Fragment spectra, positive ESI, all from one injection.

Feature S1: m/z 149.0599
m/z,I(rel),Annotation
56.0500,0.032,
59.0497,0.129,
79.0545,0.358,C6H7+ (loss of C3H2O2)
80.0578,0.023,
91.0543,0.020,
93.0700,0.076,C7H9+ (loss of C2O2)
95.0493,0.021,
100.0245,0.026,
103.0544,1.000,C8H7+ (loss of CH2O2)
104.0530,0.037,
104.0577,0.077,
105.0701,0.023,
107.0494,0.552,C7H7O+ (loss of C2H2O)
107.9506,0.022,
108.0526,0.036,
110.0089,0.030,
121.0652,0.045,C8H9O+ (loss of CO)
128.0196,0.085,
130.9668,0.028,
131.0496,0.110,C9H7O+ (loss of H2O)
133.0321,0.022,
149.0600,0.037,precursor
Annotation: C9H9O2+; most likely C9H8O2 as [M+H]+. No structure assigned. Elutes at 31 s.

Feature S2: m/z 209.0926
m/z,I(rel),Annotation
74.0240,0.139,C2H4NO2+
88.0395,0.031,C3H6NO2+
94.0652,1.000,C6H8N+ from *c1ccccc1N
95.0686,0.075,
99.0078,0.129,C4H3O3+
104.0496,0.043,C7H6N+
118.0654,0.112,C8H8N+ (loss of C2H5NO3)
120.0447,0.228,C7H6NO+ from *C(=O)c1ccccc1N
132.0448,0.035,C8H6NO+ (loss of C2H7NO2)
136.0762,0.446,C8H10NO+ from *CC(=O)c1ccccc1N
137.0795,0.033,
146.0604,0.647,C9H8NO+ (loss of CH5NO2)
147.0638,0.060,
150.0553,0.302,C8H8NO2+ (loss of C2H5NO)
151.0585,0.036,
163.0867,0.089,C9H11N2O+ (loss of CH2O2)
164.0708,0.078,C9H10NO2+ (loss of CH3NO)
174.0553,0.378,C10H8NO2+ (loss of H2O + NH3)
175.0587,0.040,
192.0660,0.627,C10H10NO3+ (loss of NH3)
193.0696,0.076,
209.0925,0.039,precursor
Annotation: Neutral formula C10H12N2O3 ([M+H]+); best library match Kynurenine, SMILES Nc1ccccc1C(=O)CC(N)C(=O)O. Stereochemistry is not determined. Elutes at 32 s.

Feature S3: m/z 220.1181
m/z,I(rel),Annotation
57.0704,0.023,C4H9+
59.0497,0.025,C3H7O+
60.0448,0.043,
69.0703,0.034,C5H9+
72.0447,0.093,C3H6NO+
85.0650,0.059,C5H9O+
86.0967,0.050,C5H12N+
90.0551,1.000,C3H8NO2+
90.9767,0.038,
91.0585,0.042,
95.0493,0.037,C6H7O+
95.0605,0.024,
98.0238,0.075,C4H4NO2+
103.0755,0.081,C5H11O2+ from *C(O)C(C)(C)CO
113.0600,0.027,C6H9O2+
116.0345,0.155,C4H6NO3+ from *C(=O)NCCC(=O)O
124.0761,0.112,C7H10NO+ (loss of C2H8O4)
132.1023,0.048,
142.0868,0.068,C7H12NO2+ (loss of C2H6O3)
166.0867,0.028,C9H12NO2+ (loss of 3 H2O)
174.1127,0.049,C8H16NO3+ (loss of CH2O2)
175.0871,0.038,
176.1185,0.026,
184.0974,0.231,C9H14NO3+ (loss of 2 H2O)
185.1008,0.026,
202.1081,0.346,C9H16NO4+ (loss of H2O)
203.1115,0.033,
220.1183,0.368,precursor
Annotation: C9H17NO5, seen as [M+H]+. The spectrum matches pantothenic acid, N(CCC(=O)O)C(=O)C(O)C(C)(C)CO (MSI level 2). Class: Organooxygen compounds. Elutes at 35 s.

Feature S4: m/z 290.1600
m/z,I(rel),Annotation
60.0813,0.178,C3H10N+
78.0671,0.040,
83.0492,0.050,C5H7O+
85.0286,0.831,C4H5O2+
99.9922,0.036,
101.0600,0.162,C5H9O2+
111.0443,0.494,C6H7O2+
129.0550,0.312,C6H9O3+
142.0876,0.040,
147.0654,0.073,
164.9208,0.288,
187.2420,0.047,
213.0761,0.247,C10H13O5+ (loss of C3H11NO)
231.0866,0.167,C10H15O6+ (loss of C3H9N)
290.1601,1.000,precursor
Annotation: CAR 6:1;O2, C13H23NO6, [M+H]+ (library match). Elutes at 35 s.

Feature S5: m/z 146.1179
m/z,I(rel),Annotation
55.0548,0.161,C4H7+ (loss of C3H9NO2)
80.0497,0.022,
81.0337,0.059,
82.0654,0.029,
83.0494,0.051,C5H7O+ (loss of C2H9NO)
83.0857,0.376,C6H11+ (loss of CH5NO2)
84.0446,0.515,C4H6NO+ (loss of C3H10O)
84.0809,0.505,C5H10N+ (loss of C2H6O2)
86.0602,0.037,
97.0078,0.029,
100.0476,0.021,
100.0758,0.023,
100.1122,1.000,C6H14N+ (loss of CH2O2)
101.0711,0.041,
101.1156,0.089,
102.0551,0.027,
110.0602,0.044,
111.0443,0.041,
128.0709,0.067,
129.0551,0.038,
130.0085,0.021,
130.0503,0.463,
130.0866,0.224,C6H12NO2+ (loss of CH4)
146.1178,0.040,precursor
Annotation: Ion formula C7H16NO2+; adduct and structure open. Class: Carboxylic acids and derivatives. Elutes at 39 s.

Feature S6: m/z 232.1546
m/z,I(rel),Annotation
60.0813,0.103,C3H10N+
85.0286,1.000,C4H5O2+
86.0319,0.046,
144.1023,0.021,C7H14NO2+ (loss of C4H8O2)
173.0812,0.189,C8H13O4+ (loss of C3H9N)
232.1545,0.384,precursor
Annotation: Lipid CAR 4:0 (C11H21NO4, [M+H]+), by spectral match. Compound class: acylcarnitine. Elutes at 40 s.

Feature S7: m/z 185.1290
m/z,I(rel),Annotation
98.0601,0.057,C5H8NO+ (loss of C4H9NO)
100.0758,0.067,C5H10NO+ (loss of C4H7NO)
125.1077,0.280,C7H13N2+ (loss of C2H4O2)
126.0917,1.000,C7H12NO+ (loss of C2H5NO)
127.0949,0.077,
143.1182,0.144,C7H15N2O+ (loss of C2H2O)
185.1289,0.220,precursor
Annotation: Ion formula C9H17N2O2+; adduct and structure open. Elutes at 43 s.

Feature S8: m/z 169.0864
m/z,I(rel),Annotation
70.0654,0.082,
72.0811,0.089,
81.0701,0.251,C6H9+ (loss of C3H4O3)
89.0598,0.069,C4H9O2+ (loss of C5H4O)
96.0680,0.099,
100.1123,0.213,
108.0683,0.128,
109.0651,1.000,C7H9O+ (loss of C2H4O2)
109.0763,0.190,
110.0090,0.105,
110.0684,0.099,
111.0442,0.299,C6H7O2+ (loss of C3H6O)
118.0351,0.071,
123.0805,0.365,C8H11O+ (loss of CH2O2)
124.0874,0.141,
124.1125,0.192,
125.1076,0.304,
127.0757,0.160,C7H11O2+ (loss of C2H2O)
128.0196,0.362,
128.9716,0.087,
130.0084,0.096,
140.1316,0.107,
146.0302,0.116,
146.9824,0.088,
147.0256,0.099,
151.0482,0.086,
151.0867,0.115,
169.0863,0.134,precursor
Annotation: C9H13O3+; most likely C9H12O3 as [M+H]+. No structure assigned. Elutes at 43 s.
Possible structures for C9H12O3 [M+H]+ (probability): 3,5-dimethyl-5-(2-oxopropyl)furan-2-one, CC(=O)CC1(C)C=C(C)C(=O)O1 (0.10) | 3-methyl-2-(3-oxobutyl)-2H-furan-5-one, CC(=O)CCC1OC(=O)C=C1C (0.09) | CC(=O)CCC1=C(C)COC1=O (in silico) (0.06) | not listed (0.75)

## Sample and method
Species: Homo sapiens
Mass spectrometer: Q Exactive
Study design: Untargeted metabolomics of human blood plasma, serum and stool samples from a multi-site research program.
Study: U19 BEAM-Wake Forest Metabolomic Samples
Tags: Serum, Plasma, Fecal
